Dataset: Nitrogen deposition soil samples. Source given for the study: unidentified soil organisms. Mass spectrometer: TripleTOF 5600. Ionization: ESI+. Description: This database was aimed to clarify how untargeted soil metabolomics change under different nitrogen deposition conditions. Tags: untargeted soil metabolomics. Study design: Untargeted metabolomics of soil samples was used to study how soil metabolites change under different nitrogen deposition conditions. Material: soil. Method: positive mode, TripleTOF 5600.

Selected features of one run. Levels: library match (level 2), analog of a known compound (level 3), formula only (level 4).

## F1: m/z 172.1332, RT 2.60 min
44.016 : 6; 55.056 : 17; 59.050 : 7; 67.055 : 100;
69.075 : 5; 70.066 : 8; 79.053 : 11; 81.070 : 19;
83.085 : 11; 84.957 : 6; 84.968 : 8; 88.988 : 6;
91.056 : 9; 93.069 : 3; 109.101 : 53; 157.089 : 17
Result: Composition C9H18NO2+; not identified further.
Assigned peaks: 55.056 = C4H7+ (loss of C5H11NO2); 59.050 = C3H7O+ (loss of C6H11NO); 67.055 = C5H7+ (loss of C4H11NO2); 70.066 = C4H8N+ (loss of C5H10O2); 79.053 = C6H7+ (loss of C3H11NO2); 81.070 = C6H9+ (loss of C3H9NO2); 83.085 = C6H11+ (loss of C3H7NO2); 91.056 = C7H7+ (loss of C2H11NO2); 109.101 = C8H13+ (loss of CH5NO2)

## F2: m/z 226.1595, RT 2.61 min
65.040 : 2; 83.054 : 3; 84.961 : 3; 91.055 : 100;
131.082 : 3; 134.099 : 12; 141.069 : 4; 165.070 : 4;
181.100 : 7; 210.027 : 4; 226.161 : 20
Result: Composition C16H20N+; not identified further.
Assigned peaks: 91.055 = C7H7+ (loss of C9H13N); 141.069 = C11H9+ (loss of C5H11N); 181.100 = C14H13+ (loss of C2H7N); 226.161 = precursor

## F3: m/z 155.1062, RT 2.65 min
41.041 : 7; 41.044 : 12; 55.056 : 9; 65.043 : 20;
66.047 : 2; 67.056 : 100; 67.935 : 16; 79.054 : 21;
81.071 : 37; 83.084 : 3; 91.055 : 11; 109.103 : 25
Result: Likely formula C9H14O2 ([M+H]+, ion C9H15O2+).
Assigned peaks: 55.056 = C4H7+ (loss of C5H8O2); 67.056 = C5H7+ (loss of C4H8O2); 79.054 = C6H7+ (loss of C3H8O2); 81.071 = C6H9+ (loss of C3H6O2); 91.055 = C7H7+ (loss of C2H8O2); 109.103 = C8H13+ (loss of CH2O2)

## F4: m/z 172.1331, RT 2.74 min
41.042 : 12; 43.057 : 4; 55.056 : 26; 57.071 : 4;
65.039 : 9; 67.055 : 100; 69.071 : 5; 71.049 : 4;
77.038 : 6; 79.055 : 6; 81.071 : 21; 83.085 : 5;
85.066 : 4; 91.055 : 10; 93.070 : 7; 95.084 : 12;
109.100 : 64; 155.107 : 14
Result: Composition C9H18NO2+; not identified further.
Assigned peaks: 55.056 = C4H7+ (loss of C5H11NO2); 65.039 = C5H5+ (loss of C4H13NO2); 67.055 = C5H7+ (loss of C4H11NO2); 69.071 = C5H9+ (loss of C4H9NO2); 77.038 = C6H5+ (loss of C3H13NO2); 79.055 = C6H7+ (loss of C3H11NO2); 81.071 = C6H9+ (loss of C3H9NO2); 83.085 = C6H11+ (loss of C3H7NO2); 91.055 = C7H7+ (loss of C2H11NO2); 93.070 = C7H9+ (loss of C2H9NO2); 109.100 = C8H13+ (loss of CH5NO2); 155.107 = C9H15O2+ (loss of NH3)

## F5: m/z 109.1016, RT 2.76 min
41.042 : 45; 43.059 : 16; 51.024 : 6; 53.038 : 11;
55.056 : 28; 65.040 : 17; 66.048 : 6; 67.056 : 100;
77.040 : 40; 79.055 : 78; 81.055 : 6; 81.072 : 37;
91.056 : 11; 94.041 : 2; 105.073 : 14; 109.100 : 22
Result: Composition C8H13+; not identified further.
Assigned peaks: 51.024 = C4H3+ (loss of C4H10); 53.038 = C4H5+ (loss of C4H8); 65.040 = C5H5+ (loss of C3H8); 67.056 = C5H7+ (loss of C3H6); 79.055 = C6H7+ (loss of C2H6); 81.072 = C6H9+ (loss of C2H4); 109.100 = precursor

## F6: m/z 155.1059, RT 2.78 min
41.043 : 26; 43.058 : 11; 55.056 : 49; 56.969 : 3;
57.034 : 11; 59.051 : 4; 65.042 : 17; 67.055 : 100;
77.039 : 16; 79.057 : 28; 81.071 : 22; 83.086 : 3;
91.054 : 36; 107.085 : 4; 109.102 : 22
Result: Likely formula C9H14O2 ([M+H]+, ion C9H15O2+).
Assigned peaks: 57.034 = C3H5O+ (loss of C6H10O); 59.051 = C3H7O+ (loss of C6H8O); 67.055 = C5H7+ (loss of C4H8O2); 77.039 = C6H5+ (loss of C3H10O2); 81.071 = C6H9+ (loss of C3H6O2); 91.054 = C7H7+ (loss of C2H8O2); 109.102 = C8H13+ (loss of CH2O2)

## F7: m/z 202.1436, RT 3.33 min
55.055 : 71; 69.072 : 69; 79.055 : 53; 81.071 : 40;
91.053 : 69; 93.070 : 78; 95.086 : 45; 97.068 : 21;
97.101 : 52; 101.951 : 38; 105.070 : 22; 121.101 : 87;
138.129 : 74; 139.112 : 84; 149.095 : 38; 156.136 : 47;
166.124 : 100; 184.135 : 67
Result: Likely formula C10H19NO3 ([M+H]+, ion C10H20NO3+).
Candidates for C10H19NO3 [M+H]+, with the chance of each: 10-amino-10-oxodecanoic acid, NC(=O)CCCCCCCCC(=O)O, p=0.43; not listed, p=0.57
Assigned peaks: 55.055 = C4H7+ (loss of C6H13NO3); 69.072 = C5H9+ (loss of C5H11NO3); 79.055 = C6H7+ (loss of C4H13NO3); 81.071 = C6H9+ (loss of C4H11NO3); 91.053 = C7H7+ (loss of C3H13NO3); 93.070 = C7H9+ (loss of C3H11NO3); 95.086 = C7H11+ (loss of C3H9NO3); 97.101 = C7H13+ (loss of C3H7NO3); 105.070 = C8H9+ (loss of C2H11NO3); 121.101 = C9H13+ (loss of CH7NO3); 138.129 = C9H16N+ (loss of CH2O2 + H2O); 139.112 = C9H15O+ (loss of CH5NO2); 149.095 = C10H13O+ (loss of 2 H2O + NH3); 166.124 = C10H16NO+ (loss of 2 H2O); 184.135 = C10H18NO2+ (loss of H2O)

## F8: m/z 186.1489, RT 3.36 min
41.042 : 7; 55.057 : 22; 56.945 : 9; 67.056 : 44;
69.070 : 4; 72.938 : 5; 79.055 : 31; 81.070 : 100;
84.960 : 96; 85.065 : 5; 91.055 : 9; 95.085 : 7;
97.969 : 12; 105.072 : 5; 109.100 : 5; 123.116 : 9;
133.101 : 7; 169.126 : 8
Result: Composition C10H20NO2+; not identified further.
Assigned peaks: 67.056 = C5H7+ (loss of C5H13NO2); 69.070 = C5H9+ (loss of C5H11NO2); 79.055 = C6H7+ (loss of C4H13NO2); 81.070 = C6H9+ (loss of C4H11NO2); 85.065 = C5H9O+ (loss of C5H11NO); 91.055 = C7H7+ (loss of C3H13NO2); 95.085 = C7H11+ (loss of C3H9NO2); 123.116 = C9H15+ (loss of CH5NO2); 133.101 = C10H13+ (loss of 2 H2O + NH3)

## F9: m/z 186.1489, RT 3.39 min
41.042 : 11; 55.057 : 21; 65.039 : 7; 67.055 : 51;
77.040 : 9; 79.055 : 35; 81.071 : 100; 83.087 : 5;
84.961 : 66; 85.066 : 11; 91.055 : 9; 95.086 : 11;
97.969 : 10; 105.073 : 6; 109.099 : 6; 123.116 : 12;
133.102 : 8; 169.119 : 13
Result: Composition C10H20NO2+; not identified further.
Assigned peaks: 65.039 = C5H5+ (loss of C5H15NO2); 67.055 = C5H7+ (loss of C5H13NO2); 77.040 = C6H5+ (loss of C4H15NO2); 79.055 = C6H7+ (loss of C4H13NO2); 81.071 = C6H9+ (loss of C4H11NO2); 85.066 = C5H9O+ (loss of C5H11NO); 91.055 = C7H7+ (loss of C3H13NO2); 95.086 = C7H11+ (loss of C3H9NO2); 123.116 = C9H15+ (loss of CH5NO2); 133.102 = C10H13+ (loss of 2 H2O + NH3)

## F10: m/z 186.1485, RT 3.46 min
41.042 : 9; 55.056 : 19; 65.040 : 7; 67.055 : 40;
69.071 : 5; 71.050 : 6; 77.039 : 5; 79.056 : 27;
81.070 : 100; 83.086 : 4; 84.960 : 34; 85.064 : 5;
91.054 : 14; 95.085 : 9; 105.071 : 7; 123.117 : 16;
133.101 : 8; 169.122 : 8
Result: Composition C10H20NO2+; not identified further.
Assigned peaks: 65.040 = C5H5+ (loss of C5H15NO2); 67.055 = C5H7+ (loss of C5H13NO2); 69.071 = C5H9+ (loss of C5H11NO2); 71.050 = C4H7O+ (loss of C6H13NO); 77.039 = C6H5+ (loss of C4H15NO2); 79.056 = C6H7+ (loss of C4H13NO2); 81.070 = C6H9+ (loss of C4H11NO2); 83.086 = C6H11+ (loss of C4H9NO2); 85.064 = C5H9O+ (loss of C5H11NO); 91.054 = C7H7+ (loss of C3H13NO2); 95.085 = C7H11+ (loss of C3H9NO2); 105.071 = C8H9+ (loss of C2H11NO2); 123.117 = C9H15+ (loss of CH5NO2); 133.101 = C10H13+ (loss of 2 H2O + NH3); 169.122 = C10H17O2+ (loss of NH3)

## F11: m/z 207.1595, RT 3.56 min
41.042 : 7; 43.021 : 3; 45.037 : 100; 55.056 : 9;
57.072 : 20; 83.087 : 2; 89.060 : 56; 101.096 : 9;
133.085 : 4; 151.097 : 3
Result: [M+H]+ of Triethylene glycol monobutyl ether (C10H22O4); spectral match. CCCCOCCOCCOCCO Isomers are not excluded.
Assigned peaks: 89.060 = C4H9O2+ from *CCOCCO; 101.096 = C6H13O+ from *CCOCCCC; 151.097 = C6H15O4+ from *OCCOCCOCCO

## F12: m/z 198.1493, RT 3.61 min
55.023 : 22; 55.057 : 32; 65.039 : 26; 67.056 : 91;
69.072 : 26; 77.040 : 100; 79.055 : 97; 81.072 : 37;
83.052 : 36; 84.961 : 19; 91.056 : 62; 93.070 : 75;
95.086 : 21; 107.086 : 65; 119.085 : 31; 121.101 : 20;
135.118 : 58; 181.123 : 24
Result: Composition C11H20NO2+; not identified further.
Assigned peaks: 65.039 = C5H5+ (loss of C6H15NO2); 67.056 = C5H7+ (loss of C6H13NO2); 77.040 = C6H5+ (loss of C5H15NO2); 79.055 = C6H7+ (loss of C5H13NO2); 91.056 = C7H7+ (loss of C4H13NO2); 93.070 = C7H9+ (loss of C4H11NO2); 95.086 = C7H11+ (loss of C4H9NO2); 107.086 = C8H11+ (loss of C3H9NO2); 119.085 = C9H11+ (loss of C2H9NO2); 121.101 = C9H13+ (loss of C2H7NO2); 135.118 = C10H15+ (loss of CH5NO2); 181.123 = C11H17O2+ (loss of NH3)

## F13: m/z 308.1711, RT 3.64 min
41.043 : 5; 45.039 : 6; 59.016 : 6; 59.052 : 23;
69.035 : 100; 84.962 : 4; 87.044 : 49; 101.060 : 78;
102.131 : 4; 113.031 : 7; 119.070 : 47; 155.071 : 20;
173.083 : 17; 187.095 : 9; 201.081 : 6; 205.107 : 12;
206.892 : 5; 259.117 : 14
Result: Likely formula C13H22O7 ([M+NH4]+, ion C13H26NO7+).
Candidates for C13H22O7 [M+NH4]+, with the chance of each: COC(=O)CC(C)OC(=O)CC(C)OC(=O)CC(C)O, p=0.46; not listed, p=0.54
Assigned peaks: 69.035 = C4H5O+; 87.044 = C4H7O2+; 101.060 = C5H9O2+; 119.070 = C5H11O3+ (loss of C8H15NO4); 155.071 = C8H11O3+ (loss of C5H15NO4); 173.083 = C8H13O4+ (loss of C5H13NO3); 205.107 = C9H17O5+ (loss of C4H9NO2); 259.117 = C12H19O6+ (loss of CH7NO)

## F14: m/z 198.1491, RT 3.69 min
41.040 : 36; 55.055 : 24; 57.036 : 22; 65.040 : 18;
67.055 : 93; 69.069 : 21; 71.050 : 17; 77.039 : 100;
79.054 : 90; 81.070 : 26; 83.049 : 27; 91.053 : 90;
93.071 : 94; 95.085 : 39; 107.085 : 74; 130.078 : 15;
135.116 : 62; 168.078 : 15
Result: Composition C11H20NO2+; not identified further.
Assigned peaks: 41.040 = C3H5+ (loss of C8H15NO2); 55.055 = C4H7+ (loss of C7H13NO2); 65.040 = C5H5+ (loss of C6H15NO2); 67.055 = C5H7+ (loss of C6H13NO2); 69.069 = C5H9+ (loss of C6H11NO2); 71.050 = C4H7O+ (loss of C7H13NO); 77.039 = C6H5+ (loss of C5H15NO2); 79.054 = C6H7+ (loss of C5H13NO2); 81.070 = C6H9+ (loss of C5H11NO2); 83.049 = C5H7O+ (loss of C6H13NO); 91.053 = C7H7+ (loss of C4H13NO2); 93.071 = C7H9+ (loss of C4H11NO2); 95.085 = C7H11+ (loss of C4H9NO2); 107.085 = C8H11+ (loss of C3H9NO2)

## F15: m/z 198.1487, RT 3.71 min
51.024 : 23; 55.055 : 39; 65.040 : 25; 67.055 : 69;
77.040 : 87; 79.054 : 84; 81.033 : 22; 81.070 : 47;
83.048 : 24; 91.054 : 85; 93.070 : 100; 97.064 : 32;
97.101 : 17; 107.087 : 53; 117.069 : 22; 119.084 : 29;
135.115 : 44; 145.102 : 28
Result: Composition C11H20NO2+; not identified further.
Assigned peaks: 51.024 = C4H3+ (loss of C7H17NO2); 55.055 = C4H7+ (loss of C7H13NO2); 65.040 = C5H5+ (loss of C6H15NO2); 67.055 = C5H7+ (loss of C6H13NO2); 77.040 = C6H5+ (loss of C5H15NO2); 79.054 = C6H7+ (loss of C5H13NO2); 81.033 = C5H5O+ (loss of C6H15NO); 81.070 = C6H9+ (loss of C5H11NO2); 83.048 = C5H7O+ (loss of C6H13NO); 91.054 = C7H7+ (loss of C4H13NO2); 93.070 = C7H9+ (loss of C4H11NO2); 97.064 = C6H9O+ (loss of C5H11NO); 97.101 = C7H13+ (loss of C4H7NO2); 107.087 = C8H11+ (loss of C3H9NO2); 117.069 = C9H9+ (loss of C2H11NO2); 145.102 = C11H13+ (loss of 2 H2O + NH3)

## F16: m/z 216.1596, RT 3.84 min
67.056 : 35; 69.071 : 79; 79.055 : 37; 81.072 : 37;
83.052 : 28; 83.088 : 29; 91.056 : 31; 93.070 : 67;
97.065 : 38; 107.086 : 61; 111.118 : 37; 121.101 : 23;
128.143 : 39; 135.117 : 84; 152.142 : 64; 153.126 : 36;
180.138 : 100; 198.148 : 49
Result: Composition C11H22NO3+; not identified further. Likely class: Fatty Acyls.
Assigned peaks: 67.056 = C5H7+ (loss of C6H15NO3); 69.071 = C5H9+ (loss of C6H13NO3); 79.055 = C6H7+ (loss of C5H15NO3); 93.070 = C7H9+ (loss of C4H13NO3); 97.065 = C6H9O+ (loss of C5H13NO2); 107.086 = C8H11+ (loss of C3H11NO3); 111.118 = C8H15+ (loss of C3H7NO3); 121.101 = C9H13+ (loss of C2H9NO3); 128.143 = C8H18N+ (loss of C3H4O3); 135.117 = C10H15+ (loss of CH7NO3); 180.138 = C11H18NO+ (loss of 2 H2O); 198.148 = C11H20NO2+ (loss of H2O)

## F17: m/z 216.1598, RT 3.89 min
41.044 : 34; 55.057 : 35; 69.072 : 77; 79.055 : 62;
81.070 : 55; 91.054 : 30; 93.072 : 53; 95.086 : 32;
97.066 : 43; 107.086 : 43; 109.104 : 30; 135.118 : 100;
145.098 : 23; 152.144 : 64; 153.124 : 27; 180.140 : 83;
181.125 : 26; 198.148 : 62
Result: Composition C11H22NO3+; not identified further.
Assigned peaks: 69.072 = C5H9+ (loss of C6H13NO3); 79.055 = C6H7+ (loss of C5H15NO3); 81.070 = C6H9+ (loss of C5H13NO3); 91.054 = C7H7+ (loss of C4H15NO3); 93.072 = C7H9+ (loss of C4H13NO3); 95.086 = C7H11+ (loss of C4H11NO3); 97.066 = C6H9O+ (loss of C5H13NO2); 107.086 = C8H11+ (loss of C3H11NO3); 135.118 = C10H15+ (loss of CH7NO3); 152.144 = C10H18N+ (loss of CH2O2 + H2O); 180.140 = C11H18NO+ (loss of 2 H2O); 198.148 = C11H20NO2+ (loss of H2O)

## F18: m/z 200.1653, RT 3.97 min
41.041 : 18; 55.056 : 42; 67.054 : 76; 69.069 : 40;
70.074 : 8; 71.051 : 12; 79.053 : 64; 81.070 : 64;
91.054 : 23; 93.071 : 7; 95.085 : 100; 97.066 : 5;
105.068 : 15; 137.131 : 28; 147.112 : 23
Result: Composition C11H22NO2+; not identified further.
Assigned peaks: 67.054 = C5H7+ (loss of C6H15NO2); 69.069 = C5H9+ (loss of C6H13NO2); 71.051 = C4H7O+ (loss of C7H15NO); 79.053 = C6H7+ (loss of C5H15NO2); 81.070 = C6H9+ (loss of C5H13NO2); 91.054 = C7H7+ (loss of C4H15NO2); 93.071 = C7H9+ (loss of C4H13NO2); 95.085 = C7H11+ (loss of C4H11NO2); 97.066 = C6H9O+ (loss of C5H13NO)

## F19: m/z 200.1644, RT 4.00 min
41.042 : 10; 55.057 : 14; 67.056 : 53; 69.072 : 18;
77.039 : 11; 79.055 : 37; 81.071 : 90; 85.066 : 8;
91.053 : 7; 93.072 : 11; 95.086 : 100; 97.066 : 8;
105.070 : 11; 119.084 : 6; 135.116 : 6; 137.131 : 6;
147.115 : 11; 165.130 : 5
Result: Composition C11H22NO2+; not identified further.
Assigned peaks: 67.056 = C5H7+ (loss of C6H15NO2); 77.039 = C6H5+ (loss of C5H17NO2); 79.055 = C6H7+ (loss of C5H15NO2); 81.071 = C6H9+ (loss of C5H13NO2); 85.066 = C5H9O+ (loss of C6H13NO); 95.086 = C7H11+ (loss of C4H11NO2); 97.066 = C6H9O+ (loss of C5H13NO); 105.070 = C8H9+ (loss of C3H13NO2)

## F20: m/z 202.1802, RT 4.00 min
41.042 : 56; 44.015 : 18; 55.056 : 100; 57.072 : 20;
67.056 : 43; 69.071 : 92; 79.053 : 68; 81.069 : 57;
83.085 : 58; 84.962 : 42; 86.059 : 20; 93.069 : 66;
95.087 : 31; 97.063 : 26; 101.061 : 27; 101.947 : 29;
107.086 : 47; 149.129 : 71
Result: Likely formula C11H23NO2 ([M+H]+, ion C11H24NO2+).
Candidates for C11H23NO2 [M+H]+, with the chance of each: 11-hydroxyundecanamide, NC(=O)CCCCCCCCCCO, p=0.37; 3-hydroxyundecanamide, CCCCCCCCC(O)CC(N)=O, p=0.06; not listed, p=0.57
Assigned peaks: 55.056 = C4H7+ (loss of C7H17NO2); 69.071 = C5H9+ (loss of C6H15NO2); 79.053 = C6H7+ (loss of C5H17NO2); 81.069 = C6H9+ (loss of C5H15NO2); 83.085 = C6H11+ (loss of C5H13NO2); 86.059 = C4H8NO+ (loss of C7H16O); 93.069 = C7H9+ (loss of C4H15NO2); 95.087 = C7H11+ (loss of C4H13NO2); 101.061 = C5H9O2+ (loss of C6H15N); 107.086 = C8H11+ (loss of C3H13NO2)

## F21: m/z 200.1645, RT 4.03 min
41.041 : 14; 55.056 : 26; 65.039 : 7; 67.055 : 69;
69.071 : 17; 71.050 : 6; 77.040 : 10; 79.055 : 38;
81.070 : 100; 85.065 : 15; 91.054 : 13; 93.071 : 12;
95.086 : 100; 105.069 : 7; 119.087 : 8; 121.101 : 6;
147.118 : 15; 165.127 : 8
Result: Composition C11H22NO2+; not identified further.
Assigned peaks: 65.039 = C5H5+ (loss of C6H17NO2); 67.055 = C5H7+ (loss of C6H15NO2); 69.071 = C5H9+ (loss of C6H13NO2); 71.050 = C4H7O+ (loss of C7H15NO); 77.040 = C6H5+ (loss of C5H17NO2); 79.055 = C6H7+ (loss of C5H15NO2); 81.070 = C6H9+ (loss of C5H13NO2); 85.065 = C5H9O+ (loss of C6H13NO); 91.054 = C7H7+ (loss of C4H15NO2); 93.071 = C7H9+ (loss of C4H13NO2); 95.086 = C7H11+ (loss of C4H11NO2); 105.069 = C8H9+ (loss of C3H13NO2); 119.087 = C9H11+ (loss of C2H11NO2); 121.101 = C9H13+ (loss of C2H9NO2); 147.118 = C11H15+ (loss of 2 H2O + NH3); 165.127 = C11H17O+ (loss of H2O + NH3)

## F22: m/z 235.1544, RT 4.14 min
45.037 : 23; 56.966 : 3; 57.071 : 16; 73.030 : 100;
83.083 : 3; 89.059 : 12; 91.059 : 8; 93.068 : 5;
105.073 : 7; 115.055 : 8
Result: Likely formula C11H22O5 ([M+H]+, ion C11H23O5+).
Candidates for C11H22O5 [M+H]+, with the chance of each: 2-[2-(2-butoxyethoxy)ethoxy]ethyl formate, CCCCOCCOCCOCCOC=O, p=0.20; not listed, p=0.80
Assigned peaks: 57.071 = C4H9+ (loss of C7H14O5); 73.030 = C3H5O2+ (loss of C8H18O3); 89.059 = C4H9O2+ (loss of C7H14O3); 115.055 = C9H7+ (loss of C2H16O5)

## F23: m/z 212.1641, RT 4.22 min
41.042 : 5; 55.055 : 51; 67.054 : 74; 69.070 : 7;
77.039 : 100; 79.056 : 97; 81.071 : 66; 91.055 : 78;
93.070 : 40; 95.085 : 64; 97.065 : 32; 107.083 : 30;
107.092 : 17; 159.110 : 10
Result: Composition C12H22NO2+; not identified further.
Assigned peaks: 55.055 = C4H7+ (loss of C8H15NO2); 67.054 = C5H7+ (loss of C7H15NO2); 69.070 = C5H9+ (loss of C7H13NO2); 77.039 = C6H5+ (loss of C6H17NO2); 81.071 = C6H9+ (loss of C6H13NO2); 91.055 = C7H7+ (loss of C5H15NO2); 93.070 = C7H9+ (loss of C5H13NO2); 95.085 = C7H11+ (loss of C5H11NO2); 97.065 = C6H9O+ (loss of C6H13NO)

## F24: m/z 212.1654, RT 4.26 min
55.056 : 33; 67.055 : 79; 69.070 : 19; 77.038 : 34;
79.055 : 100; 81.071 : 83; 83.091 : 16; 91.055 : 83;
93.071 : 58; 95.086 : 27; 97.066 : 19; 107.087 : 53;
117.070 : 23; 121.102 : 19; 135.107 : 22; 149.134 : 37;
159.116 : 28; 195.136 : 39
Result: Composition C12H22NO2+; not identified further.
Assigned peaks: 67.055 = C5H7+ (loss of C7H15NO2); 69.070 = C5H9+ (loss of C7H13NO2); 77.038 = C6H5+ (loss of C6H17NO2); 79.055 = C6H7+ (loss of C6H15NO2); 81.071 = C6H9+ (loss of C6H13NO2); 91.055 = C7H7+ (loss of C5H15NO2); 93.071 = C7H9+ (loss of C5H13NO2); 95.086 = C7H11+ (loss of C5H11NO2); 97.066 = C6H9O+ (loss of C6H13NO); 107.087 = C8H11+ (loss of C4H11NO2); 117.070 = C9H9+ (loss of C3H13NO2); 121.102 = C9H13+ (loss of C3H9NO2); 149.134 = C11H17+ (loss of CH5NO2); 159.116 = C12H15+ (loss of 2 H2O + NH3)

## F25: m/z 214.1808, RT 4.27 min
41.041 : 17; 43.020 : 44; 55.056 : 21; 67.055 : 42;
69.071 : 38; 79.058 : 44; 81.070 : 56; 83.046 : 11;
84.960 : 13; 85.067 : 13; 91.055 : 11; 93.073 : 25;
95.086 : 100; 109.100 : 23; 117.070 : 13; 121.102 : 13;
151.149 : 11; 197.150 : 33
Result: Composition C12H24NO2+; not identified further.
Assigned peaks: 67.055 = C5H7+ (loss of C7H17NO2); 69.071 = C5H9+ (loss of C7H15NO2); 81.070 = C6H9+ (loss of C6H15NO2); 91.055 = C7H7+ (loss of C5H17NO2); 95.086 = C7H11+ (loss of C5H13NO2); 109.100 = C8H13+ (loss of C4H11NO2); 117.070 = C9H9+ (loss of C3H15NO2); 121.102 = C9H13+ (loss of C3H11NO2); 151.149 = C11H19+ (loss of CH5NO2)

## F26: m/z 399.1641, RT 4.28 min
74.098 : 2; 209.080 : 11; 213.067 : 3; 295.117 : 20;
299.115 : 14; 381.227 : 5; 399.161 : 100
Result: Likely formula C17H28O9 ([M+Na]+, ion C17H28NaO9+). Likely class: Carboxylic acids and derivatives.
Candidates for C17H28O9 [M+Na]+, with the chance of each: COC(=O)CC(C)OC(=O)CC(C)OC(=O)CC(C)OC(=O)CC(C)O (in silico), p=0.20; not listed, p=0.80
Assigned peaks: 299.115 = C14H19O7+ (loss of C3H9NaO2); 399.161 = precursor

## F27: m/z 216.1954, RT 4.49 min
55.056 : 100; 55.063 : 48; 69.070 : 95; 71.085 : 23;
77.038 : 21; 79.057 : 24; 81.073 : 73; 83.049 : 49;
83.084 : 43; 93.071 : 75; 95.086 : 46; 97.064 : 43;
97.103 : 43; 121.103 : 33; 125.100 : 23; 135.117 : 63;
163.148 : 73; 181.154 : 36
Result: Composition C12H26NO2+; not identified further.
Assigned peaks: 55.056 = C4H7+ (loss of C8H19NO2); 69.070 = C5H9+ (loss of C7H17NO2); 71.085 = C5H11+ (loss of C7H15NO2); 77.038 = C6H5+ (loss of C6H21NO2); 83.049 = C5H7O+ (loss of C7H19NO); 83.084 = C6H11+ (loss of C6H15NO2); 93.071 = C7H9+ (loss of C5H17NO2); 95.086 = C7H11+ (loss of C5H15NO2); 97.064 = C6H9O+ (loss of C6H17NO); 97.103 = C7H13+ (loss of C5H13NO2); 135.117 = C10H15+ (loss of C2H11NO2); 163.148 = C12H19+ (loss of 2 H2O + NH3)

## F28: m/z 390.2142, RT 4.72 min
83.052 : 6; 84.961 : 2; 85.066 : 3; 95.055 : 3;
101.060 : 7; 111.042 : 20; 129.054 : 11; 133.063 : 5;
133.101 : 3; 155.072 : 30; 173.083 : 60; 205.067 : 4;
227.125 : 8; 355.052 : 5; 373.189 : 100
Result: Likely formula C18H28O8 ([M+NH4]+, ion C18H32NO8+). Likely class: Carboxylic acids and derivatives.
Candidates for C18H28O8 [M+NH4]+, with the chance of each: O=C1CCCCC(=O)OCCOC(=O)CCCCC(=O)OCCCCO1 (in silico), p=0.11; not listed, p=0.89
Assigned peaks: 101.060 = C5H9O2+; 129.054 = C6H9O3+; 155.072 = C8H11O3+; 173.083 = C8H13O4+; 373.189 = C18H29O8+ (loss of NH3)

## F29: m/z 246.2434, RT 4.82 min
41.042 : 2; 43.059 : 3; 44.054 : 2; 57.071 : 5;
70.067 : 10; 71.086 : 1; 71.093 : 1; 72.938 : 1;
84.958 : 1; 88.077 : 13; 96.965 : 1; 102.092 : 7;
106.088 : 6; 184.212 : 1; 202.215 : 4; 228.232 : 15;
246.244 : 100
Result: Composition C14H32NO2+; not identified further.
Assigned peaks: 57.071 = C4H9+ (loss of C10H23NO2); 71.086 = C5H11+ (loss of C9H21NO2); 228.232 = C14H30NO+ (loss of H2O); 246.244 = precursor
